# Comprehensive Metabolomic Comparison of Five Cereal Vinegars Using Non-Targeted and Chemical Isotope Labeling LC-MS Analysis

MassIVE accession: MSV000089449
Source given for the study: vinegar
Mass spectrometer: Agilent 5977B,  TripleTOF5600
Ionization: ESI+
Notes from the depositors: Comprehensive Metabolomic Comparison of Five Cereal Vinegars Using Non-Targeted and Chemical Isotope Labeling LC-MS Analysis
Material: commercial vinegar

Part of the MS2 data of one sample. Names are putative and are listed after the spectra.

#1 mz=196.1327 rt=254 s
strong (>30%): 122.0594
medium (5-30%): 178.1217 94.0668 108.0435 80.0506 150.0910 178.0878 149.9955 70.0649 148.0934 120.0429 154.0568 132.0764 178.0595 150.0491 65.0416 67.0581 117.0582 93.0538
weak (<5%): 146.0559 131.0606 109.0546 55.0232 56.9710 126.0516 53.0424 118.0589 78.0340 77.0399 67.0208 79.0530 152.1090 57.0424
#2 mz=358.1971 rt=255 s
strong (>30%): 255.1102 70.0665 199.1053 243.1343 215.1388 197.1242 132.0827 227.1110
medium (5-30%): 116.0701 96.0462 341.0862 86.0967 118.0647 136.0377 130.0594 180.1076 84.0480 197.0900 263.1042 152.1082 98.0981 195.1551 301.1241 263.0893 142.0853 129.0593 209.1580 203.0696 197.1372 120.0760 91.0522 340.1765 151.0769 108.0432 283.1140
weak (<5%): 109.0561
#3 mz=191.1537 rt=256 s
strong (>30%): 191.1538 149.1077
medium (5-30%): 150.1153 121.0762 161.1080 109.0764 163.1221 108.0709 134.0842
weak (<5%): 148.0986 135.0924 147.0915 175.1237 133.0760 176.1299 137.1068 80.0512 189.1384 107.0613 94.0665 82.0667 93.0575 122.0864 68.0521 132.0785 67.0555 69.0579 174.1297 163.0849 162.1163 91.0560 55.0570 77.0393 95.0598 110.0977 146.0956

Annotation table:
1 (196.1327): The ion is C11H18NO2+. Confidence 0.99.
Assigned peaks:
70.0649 C4H8N+
80.0506 C5H6N+
108.0435 C6H6NO+
122.0594 C7H8NO+
150.0910 C9H12NO+
2 (358.1971): Ion C16H28N3O6+, likely [M+H]+ of C16H27N3O6; structure open. Confidence 0.92.
Assigned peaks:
86.0967 C5H12N+
116.0701 C5H10NO2+
118.0647 C8H8N+
120.0760 C3H10N3O2+
152.1082 C9H14NO+
215.1388 C10H19N2O3+
243.1343 C11H19N2O4+
255.1102 C12H17NO5+•
263.1042 C13H15N2O4+
3 (191.1537): Ion C12H19N2+, likely [M+H]+ of C12H18N2; structure open.
Assigned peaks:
109.0764 C6H9N2+
121.0762 C7H9N2+
133.0760 C8H9N2+
135.0924 C8H11N2+
137.1068 C8H13N2+
147.0915 C9H11N2+
149.1077 C9H13N2+
150.1153 C9H14N2+•
161.1080 C10H13N2+
175.1237 C11H15N2+
191.1538 C12H19N2+ precursor
